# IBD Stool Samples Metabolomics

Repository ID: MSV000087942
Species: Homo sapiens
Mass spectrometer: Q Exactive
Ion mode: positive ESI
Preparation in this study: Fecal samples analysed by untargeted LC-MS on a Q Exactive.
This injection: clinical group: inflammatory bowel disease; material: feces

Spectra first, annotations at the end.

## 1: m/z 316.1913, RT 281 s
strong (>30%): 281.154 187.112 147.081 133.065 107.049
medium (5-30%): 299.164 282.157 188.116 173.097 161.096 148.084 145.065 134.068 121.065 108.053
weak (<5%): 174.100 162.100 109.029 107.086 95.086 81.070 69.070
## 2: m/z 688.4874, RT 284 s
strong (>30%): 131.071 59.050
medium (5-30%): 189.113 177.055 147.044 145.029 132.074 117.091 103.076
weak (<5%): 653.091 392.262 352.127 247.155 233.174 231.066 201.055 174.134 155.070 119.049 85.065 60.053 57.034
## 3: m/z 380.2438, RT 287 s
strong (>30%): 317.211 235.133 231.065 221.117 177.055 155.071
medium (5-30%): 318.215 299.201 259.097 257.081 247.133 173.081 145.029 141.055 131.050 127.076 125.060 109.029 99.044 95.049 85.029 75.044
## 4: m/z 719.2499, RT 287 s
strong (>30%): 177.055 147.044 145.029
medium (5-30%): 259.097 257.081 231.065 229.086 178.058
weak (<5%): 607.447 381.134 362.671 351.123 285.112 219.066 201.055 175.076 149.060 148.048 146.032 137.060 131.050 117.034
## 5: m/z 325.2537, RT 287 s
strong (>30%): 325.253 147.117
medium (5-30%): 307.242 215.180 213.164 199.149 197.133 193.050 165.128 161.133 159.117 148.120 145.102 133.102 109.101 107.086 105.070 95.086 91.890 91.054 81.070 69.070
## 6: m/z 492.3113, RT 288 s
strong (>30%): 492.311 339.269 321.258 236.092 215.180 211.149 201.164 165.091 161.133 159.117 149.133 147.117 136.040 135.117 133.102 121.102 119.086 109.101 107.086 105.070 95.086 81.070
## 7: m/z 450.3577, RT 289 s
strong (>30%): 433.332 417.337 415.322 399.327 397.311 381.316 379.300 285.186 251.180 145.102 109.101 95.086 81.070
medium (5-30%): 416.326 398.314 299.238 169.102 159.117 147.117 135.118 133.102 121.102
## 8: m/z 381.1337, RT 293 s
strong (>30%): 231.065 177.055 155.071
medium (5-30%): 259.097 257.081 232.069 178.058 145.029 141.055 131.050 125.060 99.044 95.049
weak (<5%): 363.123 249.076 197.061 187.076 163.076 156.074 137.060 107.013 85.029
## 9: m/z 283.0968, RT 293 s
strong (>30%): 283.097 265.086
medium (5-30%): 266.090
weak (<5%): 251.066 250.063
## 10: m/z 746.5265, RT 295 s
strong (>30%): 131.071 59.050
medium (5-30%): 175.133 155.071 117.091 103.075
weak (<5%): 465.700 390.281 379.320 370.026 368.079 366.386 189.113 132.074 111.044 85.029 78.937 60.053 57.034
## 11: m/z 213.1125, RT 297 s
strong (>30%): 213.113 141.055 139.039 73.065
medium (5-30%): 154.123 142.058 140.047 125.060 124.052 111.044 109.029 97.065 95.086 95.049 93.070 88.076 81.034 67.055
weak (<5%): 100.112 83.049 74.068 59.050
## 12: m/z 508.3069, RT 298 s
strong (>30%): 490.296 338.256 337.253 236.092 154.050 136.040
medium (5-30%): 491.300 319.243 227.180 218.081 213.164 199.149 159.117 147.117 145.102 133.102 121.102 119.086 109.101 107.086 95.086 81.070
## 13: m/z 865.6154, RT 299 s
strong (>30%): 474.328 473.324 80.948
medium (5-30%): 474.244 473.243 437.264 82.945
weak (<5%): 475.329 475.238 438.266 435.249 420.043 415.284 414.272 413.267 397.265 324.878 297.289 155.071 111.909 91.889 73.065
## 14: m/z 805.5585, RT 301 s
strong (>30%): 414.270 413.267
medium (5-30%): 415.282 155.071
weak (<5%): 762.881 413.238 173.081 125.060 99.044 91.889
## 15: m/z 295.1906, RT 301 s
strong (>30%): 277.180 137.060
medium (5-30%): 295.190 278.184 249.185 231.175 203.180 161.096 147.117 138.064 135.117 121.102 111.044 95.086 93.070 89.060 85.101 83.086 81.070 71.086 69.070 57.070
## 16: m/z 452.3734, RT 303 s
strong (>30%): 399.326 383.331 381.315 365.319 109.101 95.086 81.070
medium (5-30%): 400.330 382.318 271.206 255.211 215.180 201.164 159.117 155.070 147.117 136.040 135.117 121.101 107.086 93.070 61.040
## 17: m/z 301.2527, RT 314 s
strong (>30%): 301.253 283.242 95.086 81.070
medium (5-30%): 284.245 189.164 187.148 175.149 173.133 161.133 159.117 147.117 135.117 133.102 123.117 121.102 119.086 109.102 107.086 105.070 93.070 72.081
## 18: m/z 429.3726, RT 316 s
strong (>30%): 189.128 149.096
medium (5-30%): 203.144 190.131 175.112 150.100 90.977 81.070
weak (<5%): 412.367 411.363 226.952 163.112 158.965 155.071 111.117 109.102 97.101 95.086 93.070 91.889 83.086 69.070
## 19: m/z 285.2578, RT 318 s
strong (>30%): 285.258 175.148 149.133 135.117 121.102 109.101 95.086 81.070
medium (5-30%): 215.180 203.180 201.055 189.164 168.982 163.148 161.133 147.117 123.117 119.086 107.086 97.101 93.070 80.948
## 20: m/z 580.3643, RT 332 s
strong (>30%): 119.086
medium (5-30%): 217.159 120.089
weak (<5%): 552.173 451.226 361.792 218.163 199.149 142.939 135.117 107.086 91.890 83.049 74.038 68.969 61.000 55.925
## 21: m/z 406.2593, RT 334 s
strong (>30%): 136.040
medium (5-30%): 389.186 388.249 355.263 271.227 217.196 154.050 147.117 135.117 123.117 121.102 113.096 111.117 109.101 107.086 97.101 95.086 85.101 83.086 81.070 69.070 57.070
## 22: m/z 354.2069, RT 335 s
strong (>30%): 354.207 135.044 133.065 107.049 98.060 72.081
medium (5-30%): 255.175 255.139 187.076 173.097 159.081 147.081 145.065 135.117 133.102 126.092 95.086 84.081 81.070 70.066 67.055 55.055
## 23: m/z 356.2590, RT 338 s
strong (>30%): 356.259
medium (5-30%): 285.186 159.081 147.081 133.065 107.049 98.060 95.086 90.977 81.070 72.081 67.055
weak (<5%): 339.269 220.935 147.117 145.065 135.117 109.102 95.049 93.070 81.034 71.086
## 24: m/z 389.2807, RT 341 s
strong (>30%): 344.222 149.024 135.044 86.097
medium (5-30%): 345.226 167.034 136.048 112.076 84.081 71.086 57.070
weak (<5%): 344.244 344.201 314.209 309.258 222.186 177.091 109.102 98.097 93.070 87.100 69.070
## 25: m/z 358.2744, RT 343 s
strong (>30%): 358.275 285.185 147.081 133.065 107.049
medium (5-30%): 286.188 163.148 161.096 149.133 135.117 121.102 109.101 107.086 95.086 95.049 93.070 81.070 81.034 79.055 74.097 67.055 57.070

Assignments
1 (316.1913): C19H26NO3+; most likely C19H22O3 as [M+NH4]+. No structure assigned.
Possible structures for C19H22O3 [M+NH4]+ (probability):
  1,7-bis(3-hydroxyphenyl)heptan-3-one, O=C(CCCCc1cccc(O)c1)CCc1cccc(O)c1 0.26
  1,7-bis(3-hydroxyphenyl)heptan-4-one, O=C(CCCc1cccc(O)c1)CCCc1cccc(O)c1 0.04
  something else 0.70
Annotated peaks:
  299.164 C19H23O3+ (NH3 lost)
  281.154 C19H21O2+ (H2O + NH3 lost)
  187.112 C13H15O+
  173.097 C12H13O+
  161.096 C11H13O+
  147.081 C10H11O+
  145.065 C10H9O+
  133.065 C9H9O+
  121.065 C8H9O+
  107.049 C7H7O+
  81.070 C6H9+
2 (688.4874): C33H70NO13+; most likely C33H66O13 as [M+NH4]+. No structure assigned. Class: Organooxygen compounds.
Possible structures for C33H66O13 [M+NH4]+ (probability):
  CC(O)COC(C)COC(C)COC(C)COC(C)COC(C)COC(C)COC(C)COC(C)COC(C)COC(C)C(=O)O (in silico) 0.10
  CC(O)COC(C)COC(C)COC(C)COC(C)COC(C)COC(C)COC(C)COC(C)COC(C)COCCC(=O)O 0.08
  something else 0.82
Annotated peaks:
  189.113 C9H17O4+
  177.055 C10H9O3+
  147.044 C9H7O2+
  145.029 C9H5O2+
  131.071 C6H11O3+
  117.091 C6H13O2+
  103.076 C5H11O2+
  59.050 C3H7O+
3 (380.2438): C21H34NO5+; most likely C21H30O5 as [M+NH4]+. No structure assigned.
Annotated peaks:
  317.211 C20H29O3+ (CH5NO2 lost)
  299.201 C20H27O2+ (CH7NO3 lost)
  247.133 C15H19O3+
  235.133 C14H19O3+
  221.117 C13H17O3+
  177.055 C10H9O3+
  173.081 C8H13O4+
  155.071 C8H11O3+
  145.029 C9H5O2+
  141.055 C7H9O3+
  131.050 C9H7O+
  127.076 C7H11O2+
  125.060 C7H9O2+
  109.029 C6H5O2+
  99.044 C5H7O2+
  95.049 C6H7O+
  85.029 C4H5O2+
  75.044 C3H7O2+
4 (719.2499): Unknown.
5 (325.2537): Composition C23H33O+; not identified further.
Annotated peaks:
  325.253 C23H33O+ precursor
  307.242 C23H31+ (H2O lost)
  215.180 C16H23+
  213.164 C16H21+
  199.149 C15H19+
  197.133 C15H17+
  165.128 C11H17O+
  161.133 C12H17+
  159.117 C12H15+
  147.117 C11H15+
  145.102 C11H13+
  133.102 C10H13+
  109.101 C8H13+
  107.086 C8H11+
  105.070 C8H9+
  95.086 C7H11+
  91.054 C7H7+
  81.070 C6H9+
  69.070 C5H9+
6 (492.3113): Best ion formula, uncertain: C31H42NO4+. Class: Steroids and steroid derivatives.
Annotated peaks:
  492.311 C31H42NO4+ precursor
  339.269 C24H35O+
  321.258 C24H33+
  236.092 C12H14NO4+
  215.180 C16H23+
  211.149 C16H19+
  201.164 C15H21+
  165.091 C10H13O2+
  161.133 C12H17+
  159.117 C12H15+
  149.133 C11H17+
  147.117 C11H15+
  136.040 C7H6NO2+
  135.117 C10H15+
  133.102 C10H13+
  121.102 C9H13+
  119.086 C9H11+
  109.101 C8H13+
  107.086 C8H11+
  105.070 C8H9+
  95.086 C7H11+
  81.070 C6H9+
7 (450.3577): Composition C27H48NO4+; not identified further.
Annotated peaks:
  433.332 C27H45O4+ (NH3 lost)
  415.322 C27H43O3+ (H2O + NH3 lost)
  397.311 C27H41O2+ (2 H2O + NH3 lost)
  379.300 C27H39O+ (H9NO3 lost)
  169.102 C13H13+
  159.117 C12H15+
  147.117 C11H15+
  145.102 C11H13+
  135.118 C10H15+
  133.102 C10H13+
  121.102 C9H13+
  109.101 C8H13+
  95.086 C7H11+
  81.070 C6H9+
8 (381.1337): Composition C22H21O6+; not identified further.
Annotated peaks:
  259.097 C15H15O4+
  257.081 C15H13O4+
  231.065 C13H11O4+
  177.055 C10H9O3+
  155.071 C8H11O3+
  145.029 C9H5O2+
  141.055 C7H9O3+
  131.050 C9H7O+
  125.060 C7H9O2+
  99.044 C5H7O2+
  95.049 C6H7O+
  85.029 C4H5O2+
9 (283.0968): C17H15O4+; most likely C17H14O4 as [M+H]+. No structure assigned.
Annotated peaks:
  283.097 C17H15O4+ precursor
  265.086 C17H13O3+ (H2O lost)
10 (746.5265): C36H76NO14+; most likely C36H72O14 as [M+NH4]+. No structure assigned.
Possible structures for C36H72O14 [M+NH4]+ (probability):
  CC(O)COC(C)COC(C)COC(C)COC(C)COC(C)COC(C)COC(C)COC(C)COC(C)COC(C)COCCC(=O)O 0.16
  something else 0.84
Annotated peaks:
  175.133 C9H19O3+
  155.071 C8H11O3+
  131.071 C6H11O3+
  117.091 C6H13O2+
  103.075 C5H11O2+
  59.050 C3H7O+
11 (213.1125): Composition C11H17O4+; not identified further.
Annotated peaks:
  213.113 C11H17O4+ precursor
  141.055 C7H9O3+ (C4H8O lost)
  139.039 C7H7O3+ (C4H10O lost)
  125.060 C7H9O2+ (C4H8O2 lost)
  124.052 C7H8O2+•
  111.044 C6H7O2+
  109.029 C6H5O2+
  97.065 C6H9O+
  95.086 C7H11+
  95.049 C6H7O+
  93.070 C7H9+
  83.049 C5H7O+
  81.034 C5H5O+
  73.065 C4H9O+
  67.055 C5H7+
12 (508.3069): Composition C31H42NO5+; not identified further. Class: Steroids and steroid derivatives.
Annotated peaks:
  490.296 C31H40NO4+ (H2O lost)
  337.253 C24H33O+
  319.243 C24H31+
  236.092 C12H14NO4+
  227.180 C17H23+
  218.081 C12H12NO3+
  213.164 C16H21+
  199.149 C15H19+
  159.117 C12H15+
  154.050 C7H8NO3+
  147.117 C11H15+
  145.102 C11H13+
  136.040 C7H6NO2+
  133.102 C10H13+
  121.102 C9H13+
  119.086 C9H11+
  109.101 C8H13+
  107.086 C8H11+
  95.086 C7H11+
  81.070 C6H9+
13 (865.6154): No confident match or formula.
14 (805.5585): No confident match or formula.
15 (295.1906): Composition C17H27O4+; not identified further.
Annotated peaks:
  295.190 C17H27O4+ precursor
  277.180 C17H25O3+ (H2O lost)
  249.185 C16H25O2+ (CH2O2 lost)
  231.175 C16H23O+ (CH2O2 + H2O lost)
  203.180 C15H23+ (C2H4O4 lost)
  161.096 C11H13O+
  147.117 C11H15+
  137.060 C8H9O2+
  135.117 C10H15+
  121.102 C9H13+
  111.044 C6H7O2+
  95.086 C7H11+
  93.070 C7H9+
  85.101 C6H13+
  83.086 C6H11+
  81.070 C6H9+
  71.086 C5H11+
  69.070 C5H9+
  57.070 C4H9+
16 (452.3734): C27H50NO4+; most likely C27H46O4 as [M+NH4]+. No structure assigned. Class: Steroids and steroid derivatives.
Annotated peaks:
  399.326 C27H43O2+ (2 H2O + NH3 lost)
  381.315 C27H41O+ (H9NO3 lost)
  215.180 C16H23+
  201.164 C15H21+
  159.117 C12H15+
  155.070 C8H11O3+
  147.117 C11H15+
  135.117 C10H15+
  121.101 C9H13+
  109.101 C8H13+
  107.086 C8H11+
  95.086 C7H11+
  93.070 C7H9+
  81.070 C6H9+
17 (301.2527): Composition C21H33O+; not identified further.
Possible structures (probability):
  3alpha-hydroxy-5alpha-pregnan-20-one, CC(=O)C1CCC2C3CCC4CC(O)CCC4(C)C3CCC12C as [M+H-H2O]+ 0.16
  5alpha-Pregn-2-en-20-one, CC(=O)C1CCC2C3CCC4CC=CCC4(C)C3CCC12C as [M+H]+ 0.04
  something else 0.80
Annotated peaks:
  301.253 C21H33O+ precursor
  283.242 C21H31+ (H2O lost)
  189.164 C14H21+
  187.148 C14H19+
  175.149 C13H19+
  173.133 C13H17+
  161.133 C12H17+
  159.117 C12H15+
  147.117 C11H15+
  135.117 C10H15+
  133.102 C10H13+
  123.117 C9H15+
  121.102 C9H13+
  119.086 C9H11+
  109.102 C8H13+
  107.086 C8H11+
  105.070 C8H9+
  95.086 C7H11+
  93.070 C7H9+
  81.070 C6H9+
18 (429.3726): Composition C29H49O2+; not identified further.
Annotated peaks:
  411.363 C29H47O+ (H2O lost)
  203.144 C14H19O+
  189.128 C13H17O+
  175.112 C12H15O+
  149.096 C10H13O+
  109.102 C8H13+
  95.086 C7H11+
  81.070 C6H9+
19 (285.2578): Composition C21H33+; not identified further. Class: Steroids and steroid derivatives.
Possible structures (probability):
  pregnanediol, CC(O)C1CCC2C3CCC4CC(O)CCC4(C)C3CCC12C as [M+H-2H2O]+ 0.45
  5alpha-pregnene-3beta-ol, C=CC1CCC2C3CCC4CC(O)CCC4(C)C3CCC12C as [M+H-H2O]+ 0.04
  something else 0.51
Annotated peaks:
  285.258 C21H33+ precursor
  215.180 C16H23+ (C5H10 lost)
  203.180 C15H23+ (C6H10 lost)
  189.164 C14H21+ (C7H12 lost)
  175.148 C13H19+
  163.148 C12H19+
  161.133 C12H17+
  149.133 C11H17+
  147.117 C11H15+
  135.117 C10H15+
  123.117 C9H15+
  121.102 C9H13+
  119.086 C9H11+
  109.101 C8H13+
  107.086 C8H11+
  97.101 C7H13+
  95.086 C7H11+
  93.070 C7H9+
  81.070 C6H9+
20 (580.3643): No confident match or formula.
21 (406.2593): C23H36NO5+; most likely C23H35NO5 as [M+H]+. No structure assigned. Class: Benzene and substituted derivatives.
Annotated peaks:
  388.249 C23H34NO4+ (H2O lost)
  271.227 C16H31O3+
  217.196 C16H25+
  154.050 C7H8NO3+
  147.117 C11H15+
  136.040 C7H6NO2+
  135.117 C10H15+
  123.117 C9H15+
  121.102 C9H13+
  113.096 C7H13O+
  111.117 C8H15+
  109.101 C8H13+
  107.086 C8H11+
  97.101 C7H13+
  95.086 C7H11+
  85.101 C6H13+
  83.086 C6H11+
  81.070 C6H9+
  69.070 C5H9+
  57.070 C4H9+
22 (354.2069): Composition C22H28NO3+; not identified further. Class: Benzodioxoles.
Annotated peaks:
  354.207 C22H28NO3+ precursor
  255.175 C18H23O+ (C4H5NO2 lost)
  255.139 C17H19O2+ (C5H9NO lost)
  187.076 C12H11O2+
  173.097 C12H13O+
  159.081 C11H11O+
  147.081 C10H11O+
  145.065 C10H9O+
  135.117 C10H15+
  135.044 C8H7O2+
  133.102 C10H13+
  133.065 C9H9O+
  126.092 C7H12NO+
  107.049 C7H7O+
  98.060 C5H8NO+
  95.086 C7H11+
  84.081 C5H10N+
  81.070 C6H9+
  72.081 C4H10N+
  70.066 C4H8N+
  67.055 C5H7+
  55.055 C4H7+
23 (356.2590): C23H34NO2+; most likely C23H33NO2 as [M+H]+. No structure assigned.
Annotated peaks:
  356.259 C23H34NO2+ precursor
  285.186 C19H25O2+ (C4H9N lost)
  159.081 C11H11O+
  147.117 C11H15+
  147.081 C10H11O+
  145.065 C10H9O+
  135.117 C10H15+
  133.065 C9H9O+
  109.102 C8H13+
  107.049 C7H7O+
  98.060 C5H8NO+
  95.086 C7H11+
  95.049 C6H7O+
  93.070 C7H9+
  81.070 C6H9+
  81.034 C5H5O+
  72.081 C4H10N+
  71.086 C5H11+
  67.055 C5H7+
24 (389.2807): C23H37N2O3+; most likely C23H33NO3 as [M+NH4]+. No structure assigned. Class: Benzodioxoles.
Possible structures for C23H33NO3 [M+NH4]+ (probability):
  11-(1,3-benzodioxol-5-yl)-1-piperidin-1-ylundec-10-en-1-one, O=C(CCCCCCCCC=Cc1ccc2c(c1)OCO2)N1CCCCC1 (in silico) 0.21
  something else 0.79
Annotated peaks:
  344.222 C21H30NO3+ (C2H7N lost)
  222.186 C14H24NO+
  149.024 C8H5O3+
  135.044 C8H7O2+
  112.076 C6H10NO+
  98.097 C6H12N+
  86.097 C5H12N+
  84.081 C5H10N+
  71.086 C5H11+
  57.070 C4H9+
25 (358.2744): C23H36NO2+; most likely C23H35NO2 as [M+H]+. No structure assigned.
Possible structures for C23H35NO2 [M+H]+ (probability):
  CC(C)CNC(=O)C=CC=CCCCCCCCCc1ccc(O)cc1 (in silico) 0.21
  something else 0.79
Annotated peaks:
  358.275 C23H36NO2+ precursor
  285.185 C19H25O2+ (C4H11N lost)
  163.148 C12H19+
  161.096 C11H13O+
  149.133 C11H17+
  147.081 C10H11O+
  135.117 C10H15+
  133.065 C9H9O+
  121.102 C9H13+
  109.101 C8H13+
  107.086 C8H11+
  107.049 C7H7O+
  95.086 C7H11+
  95.049 C6H7O+
  93.070 C7H9+
  81.070 C6H9+
  81.034 C5H5O+
  79.055 C6H7+
  74.097 C4H12N+
  67.055 C5H7+
  57.070 C4H9+
